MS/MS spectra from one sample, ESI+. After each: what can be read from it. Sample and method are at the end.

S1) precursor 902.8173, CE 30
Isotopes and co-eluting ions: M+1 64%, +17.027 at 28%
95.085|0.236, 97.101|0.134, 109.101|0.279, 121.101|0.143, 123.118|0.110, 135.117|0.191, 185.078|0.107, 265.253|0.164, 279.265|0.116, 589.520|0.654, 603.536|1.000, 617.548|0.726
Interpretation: Level 3: TG 54:3 | C57H104O6 | [M+NH4]+. Retention time: 22.8 min.
Peak formulas, by exact mass: m/z 95.085 C7H11+; m/z 97.101 C7H13+; m/z 109.101 C8H13+; m/z 121.101 C9H13+; m/z 123.118 C9H15+; m/z 135.117 C10H15+; m/z 617.548 C40H73O4+

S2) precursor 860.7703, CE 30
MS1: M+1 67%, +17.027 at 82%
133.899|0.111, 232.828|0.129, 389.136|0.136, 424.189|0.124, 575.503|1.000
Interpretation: Level 3: TG 51:3 | C54H98O6 | [M+NH4]+. Retention time: 22.8 min.
Peak formulas, by exact mass: m/z 575.503 C37H67O4+

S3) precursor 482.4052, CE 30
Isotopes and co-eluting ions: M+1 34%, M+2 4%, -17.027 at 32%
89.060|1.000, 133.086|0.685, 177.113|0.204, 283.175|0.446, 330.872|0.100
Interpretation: C25H56NO7+; most likely C25H52O7 as [M+NH4]+. No structure assigned. Likely class: Organooxygen compounds. Estimated probability 0.93. Retention time: 22.7 min.
Peak formulas, by exact mass: m/z 283.175 C12H27O7+ loss of C13H29N
Possible structures for C25H52O7 [M+NH4]+ (probability): CCCCCCCCCCCCCOCCOCCOCCOCCOCCOCCO, p=0.28; CCCCCCCCCCCC(C)OCCOCCOCCOCCOCCOCCO (in silico), p=0.06; something else, p=0.66

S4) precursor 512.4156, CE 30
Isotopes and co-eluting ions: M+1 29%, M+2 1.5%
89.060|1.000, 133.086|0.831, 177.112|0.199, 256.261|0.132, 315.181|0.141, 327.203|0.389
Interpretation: C26H58NO8+; most likely C26H54O8 as [M+NH4]+. No structure assigned. Likely class: Organooxygen compounds. Estimated probability 0.96. Retention time: 22.7 min.
Peak formulas, by exact mass: m/z 89.060 C4H9O2+; m/z 133.086 C6H13O3+; m/z 177.112 C8H17O4+
Possible structures for C26H54O8 [M+NH4]+ (probability): Dodecylheptaglycol, CCCCCCCCCCCCOCCOCCOCCOCCOCCOCCOCCO, p=0.30; CCCCCCCCCCC(C)OCCOCCOCCOCCOCCOCCOCCO (in silico), p=0.05; something else, p=0.65

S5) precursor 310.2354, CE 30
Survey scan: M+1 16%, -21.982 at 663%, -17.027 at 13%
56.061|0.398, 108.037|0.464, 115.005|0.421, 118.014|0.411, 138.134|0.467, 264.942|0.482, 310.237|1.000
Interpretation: Unassigned. Retention time: 22.7 min.

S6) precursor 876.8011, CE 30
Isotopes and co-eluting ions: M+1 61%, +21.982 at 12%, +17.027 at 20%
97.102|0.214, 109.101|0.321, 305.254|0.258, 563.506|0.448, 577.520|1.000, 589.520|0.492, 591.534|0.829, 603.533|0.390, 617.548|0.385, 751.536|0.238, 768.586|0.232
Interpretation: [M+NH4]+ of TG 52:2, C55H102O6 (rule-based lipid annotation). Sum composition; the individual chains are not resolved. Retention time: 22.9 min.
Peak formulas, by exact mass: m/z 97.102 C7H13+; m/z 109.101 C8H13+; m/z 591.534 C38H71O4+; m/z 603.533 C39H71O4+; m/z 617.548 C40H73O4+

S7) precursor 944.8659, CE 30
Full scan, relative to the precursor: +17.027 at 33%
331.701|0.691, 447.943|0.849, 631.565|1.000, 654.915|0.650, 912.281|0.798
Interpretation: triacylglycerol; TG 57:3; C60H110O6; [M+NH4]+. Sum composition; the individual chains are not resolved. Retention time: 22.7 min.
Peak formulas, by exact mass: m/z 631.565 C41H75O4+

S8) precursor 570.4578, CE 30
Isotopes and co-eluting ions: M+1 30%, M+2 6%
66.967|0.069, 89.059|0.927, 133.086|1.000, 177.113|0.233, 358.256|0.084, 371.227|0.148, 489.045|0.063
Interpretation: C29H64NO9+; most likely C29H60O9 as [M+NH4]+. No structure assigned. Likely class: Organooxygen compounds. Estimated probability 0.95. Retention time: 22.8 min.
Peak formulas, by exact mass: m/z 89.059 C4H9O2+; m/z 133.086 C6H13O3+; m/z 177.113 C8H17O4+; m/z 371.227 C16H35O9+ loss of C13H29N
Possible structures for C29H60O9 [M+NH4]+ (probability): CCCCCCCCCCCC(C)OCCOCCOCCOCCOCCOCCOCCOCCO, p=0.26; CCCCCCCCCCCCCOCCOCCOCCOCCOCCOCCOCCOCCO, p=0.14; CCCCCCCCCCC(CC)OCCOCCOCCOCCOCCOCCOCCOCCO (in silico), p=0.04; CCCCCCC(CCCCCC)OCCOCCOCCOCCOCCOCCOCCOCCO (in silico), p=0.03; something else, p=0.53

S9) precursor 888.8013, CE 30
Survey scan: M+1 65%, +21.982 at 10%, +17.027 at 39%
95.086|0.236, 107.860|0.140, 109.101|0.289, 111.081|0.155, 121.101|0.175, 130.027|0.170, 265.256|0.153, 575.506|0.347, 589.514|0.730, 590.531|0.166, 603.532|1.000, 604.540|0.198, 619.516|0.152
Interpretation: triacylglycerol; TG 53:3; C56H102O6; [M+NH4]+. Sum composition; the individual chains are not resolved. Retention time: 22.9 min.
Peak formulas, by exact mass: m/z 95.086 C7H11+; m/z 109.101 C8H13+; m/z 121.101 C9H13+; m/z 604.540 C39H72O4+•; m/z 619.516 C38H69NO5+•

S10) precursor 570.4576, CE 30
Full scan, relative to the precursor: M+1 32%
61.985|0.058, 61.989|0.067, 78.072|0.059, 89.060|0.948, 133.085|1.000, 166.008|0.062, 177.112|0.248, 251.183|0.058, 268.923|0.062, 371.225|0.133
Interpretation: C29H64NO9+; most likely C29H60O9 as [M+NH4]+. No structure assigned. Likely class: Organooxygen compounds. Estimated probability 0.94. Retention time: 22.9 min.
Peak formulas, by exact mass: m/z 89.060 C4H9O2+; m/z 133.085 C6H13O3+; m/z 177.112 C8H17O4+
Possible structures for C29H60O9 [M+NH4]+ (probability): CCCCCCCCCCCC(C)OCCOCCOCCOCCOCCOCCOCCOCCO, p=0.26; CCCCCCCCCCCCCOCCOCCOCCOCCOCCOCCOCCOCCO, p=0.14; CCCCCCCCCCC(CC)OCCOCCOCCOCCOCCOCCOCCOCCO (in silico), p=0.04; CCCCCCC(CCCCCC)OCCOCCOCCOCCOCCOCCOCCOCCO (in silico), p=0.03; something else, p=0.53

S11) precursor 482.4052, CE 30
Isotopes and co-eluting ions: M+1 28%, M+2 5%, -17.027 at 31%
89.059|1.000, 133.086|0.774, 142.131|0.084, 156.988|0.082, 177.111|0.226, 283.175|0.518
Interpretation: C25H56NO7+; most likely C25H52O7 as [M+NH4]+. No structure assigned. Likely class: Organooxygen compounds. Estimated probability 0.93. Retention time: 22.8 min.
Peak formulas, by exact mass: m/z 283.175 C12H27O7+ loss of C13H29N
Possible structures for C25H52O7 [M+NH4]+ (probability): CCCCCCCCCCCCCOCCOCCOCCOCCOCCOCCO, p=0.28; CCCCCCCCCCCC(C)OCCOCCOCCOCCOCCOCCO (in silico), p=0.06; something else, p=0.66

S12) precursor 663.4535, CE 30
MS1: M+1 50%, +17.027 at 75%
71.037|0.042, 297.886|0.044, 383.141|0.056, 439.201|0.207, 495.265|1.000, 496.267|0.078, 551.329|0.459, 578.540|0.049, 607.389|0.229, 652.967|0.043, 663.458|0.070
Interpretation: [M+H]+ of Tris(2,4-di-tert-butylphenyl)phosphate (C42H63O4P); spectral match. CC(C)(C)c1ccc(OP(=O)(Oc2ccc(C(C)(C)C)cc2C(C)(C)C)Oc2ccc(C(C)(C)C)cc2C(C)(C)C)c(C(C)(C)C)c1. Belongs to Organic phosphoric acids and derivatives. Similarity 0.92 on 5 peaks. Retention time: 22.8 min.
Peak formulas, by exact mass: m/z 383.141 C22H24O4P+; m/z 439.201 C26H32O4P+; m/z 495.265 C30H40O4P+ loss of C12H24; m/z 551.329 C34H48O4P+ loss of C8H16; m/z 607.389 C38H56O4P+ loss of C4H8; m/z 663.458 C42H64O4P+ (precursor)

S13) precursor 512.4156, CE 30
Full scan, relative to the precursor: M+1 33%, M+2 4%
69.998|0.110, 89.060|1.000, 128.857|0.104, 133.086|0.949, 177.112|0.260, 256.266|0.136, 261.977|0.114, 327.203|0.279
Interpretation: C26H58NO8+; most likely C26H54O8 as [M+NH4]+. No structure assigned. Likely class: Organooxygen compounds. Estimated probability 0.95. Retention time: 22.8 min.
Peak formulas, by exact mass: m/z 89.060 C4H9O2+; m/z 133.086 C6H13O3+; m/z 177.112 C8H17O4+
Possible structures for C26H54O8 [M+NH4]+ (probability): Dodecylheptaglycol, CCCCCCCCCCCCOCCOCCOCCOCCOCCOCCOCCO, p=0.30; CCCCCCCCCCC(C)OCCOCCOCCOCCOCCOCCOCCO (in silico), p=0.05; something else, p=0.65

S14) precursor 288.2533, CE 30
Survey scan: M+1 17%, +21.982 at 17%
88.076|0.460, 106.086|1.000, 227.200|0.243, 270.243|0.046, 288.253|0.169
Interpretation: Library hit: Lauryl diethanolamide; C16H33NO3; [M+H]+; CCCCCCCCCCCC(=O)N(CCO)CCO. Branching and double-bond position are not determined by this spectrum. Compound class: Fatty Acyls. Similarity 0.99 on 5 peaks. Retention time: 22.7 min.
Peak formulas, by exact mass: m/z 88.076 C4H10NO+; m/z 106.086 C4H12NO2+ loss of C12H22O; m/z 227.200 C14H27O2+ loss of C2H7NO; m/z 270.243 C16H32NO2+ loss of H2O; m/z 288.253 C16H34NO3+ (precursor)

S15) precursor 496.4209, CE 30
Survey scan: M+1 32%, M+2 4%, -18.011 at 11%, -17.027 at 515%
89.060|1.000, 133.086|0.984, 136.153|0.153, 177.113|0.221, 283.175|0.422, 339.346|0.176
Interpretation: C26H58NO7+; most likely C26H54O7 as [M+NH4]+. No structure assigned. Likely class: Organooxygen compounds. Estimated probability 0.90. Retention time: 22.8 min.
Peak formulas, by exact mass: m/z 283.175 C12H27O7+
Possible structures for C26H54O7 [M+NH4]+ (probability): 3,6,9,12,15,18-Hexaoxadotriacontan-1-ol, CCCCCCCCCCCCCCOCCOCCOCCOCCOCCOCCO, p=0.30; CCCCCCCCCCCCC(C)OCCOCCOCCOCCOCCOCCO (in silico), p=0.07; something else, p=0.63

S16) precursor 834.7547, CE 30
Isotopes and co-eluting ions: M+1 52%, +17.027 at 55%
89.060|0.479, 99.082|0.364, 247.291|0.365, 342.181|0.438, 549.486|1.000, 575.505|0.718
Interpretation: Lipid: TG 49:2 (C52H96O6, [M+NH4]+). Retention time: 22.7 min.
Peak formulas, by exact mass: m/z 549.486 C35H65O4+

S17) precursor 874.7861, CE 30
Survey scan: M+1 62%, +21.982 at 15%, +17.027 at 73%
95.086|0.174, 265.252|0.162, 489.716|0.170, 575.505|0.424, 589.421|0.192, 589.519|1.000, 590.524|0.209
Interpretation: [M+NH4]+ of TG 52:3, C55H100O6 (rule-based lipid annotation). Retention time: 22.8 min.
Peak formulas, by exact mass: m/z 95.086 C7H11+; m/z 265.252 C18H33O+; m/z 589.519 C38H69O4+

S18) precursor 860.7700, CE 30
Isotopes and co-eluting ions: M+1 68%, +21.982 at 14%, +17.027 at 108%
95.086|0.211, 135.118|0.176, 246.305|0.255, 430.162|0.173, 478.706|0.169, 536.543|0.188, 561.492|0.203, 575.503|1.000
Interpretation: Level 3: TG 51:3 | C54H98O6 | [M+NH4]+. Retention time: 22.9 min.
Peak formulas, by exact mass: m/z 95.086 C7H11+; m/z 575.503 C37H67O4+

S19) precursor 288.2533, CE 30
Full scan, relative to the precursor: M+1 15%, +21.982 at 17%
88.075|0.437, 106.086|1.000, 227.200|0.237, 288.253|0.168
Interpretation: Putatively Lauryl diethanolamide (C16H33NO3, [M+H]+): CCCCCCCCCCCC(=O)N(CCO)CCO The spectrum does not place double bonds or branches. Belongs to Fatty Acyls. Retention time: 22.8 min.
Peak formulas, by exact mass: m/z 88.075 C4H10NO+; m/z 106.086 C4H12NO2+ loss of C12H22O; m/z 227.200 C14H27O2+ loss of C2H7NO; m/z 288.253 C16H34NO3+ (precursor)

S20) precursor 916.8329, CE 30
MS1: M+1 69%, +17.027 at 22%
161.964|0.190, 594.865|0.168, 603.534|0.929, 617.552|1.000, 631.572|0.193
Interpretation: [M+NH4]+ of TG 55:3, C58H106O6 (rule-based lipid annotation). Retention time: 22.7 min.
Peak formulas, by exact mass: m/z 603.534 C39H71O4+

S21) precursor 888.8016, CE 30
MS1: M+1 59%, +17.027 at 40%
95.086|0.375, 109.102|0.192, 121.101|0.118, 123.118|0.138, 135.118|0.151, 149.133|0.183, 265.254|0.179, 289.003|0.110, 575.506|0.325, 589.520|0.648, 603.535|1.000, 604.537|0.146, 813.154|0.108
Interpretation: Lipid: TG 53:3 (C56H102O6, [M+NH4]+). Retention time: 22.8 min.
Peak formulas, by exact mass: m/z 95.086 C7H11+; m/z 109.102 C8H13+; m/z 121.101 C9H13+; m/z 149.133 C11H17+; m/z 589.520 C38H69O4+; m/z 603.535 C39H71O4+

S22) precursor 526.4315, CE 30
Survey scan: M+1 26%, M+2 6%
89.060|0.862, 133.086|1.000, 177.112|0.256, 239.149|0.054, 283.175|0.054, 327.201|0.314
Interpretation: C27H60NO8+; most likely C27H56O8 as [M+NH4]+. No structure assigned. Likely class: Organooxygen compounds. Estimated probability 0.99. Retention time: 22.8 min.
Peak formulas, by exact mass: m/z 239.149 C10H23O6+; m/z 283.175 C12H27O7+; m/z 327.201 C14H31O8+ loss of C13H29N
Possible structures for C27H56O8 [M+NH4]+ (probability): CCCCCCCCCCCCCOCCOCCOCCOCCOCCOCCOCCO, p=0.19; CCCCCCCCCCCC(C)OCCOCCOCCOCCOCCOCCOCCO (in silico), p=0.10; something else, p=0.71

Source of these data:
Organism: Caenorhabditis elegans
Mass spectrometer: Thermo Orbitrap ID-X Tribrid
Genotype: wild type
Time: day 1 adult
Material: whole worms (day 1 adults)
Medium: NGM plates with OP50, 51 mM NaCl
Method: positive mode lipidomics, C18
Sample metadata: sample source: C.Elegans tissue
Study: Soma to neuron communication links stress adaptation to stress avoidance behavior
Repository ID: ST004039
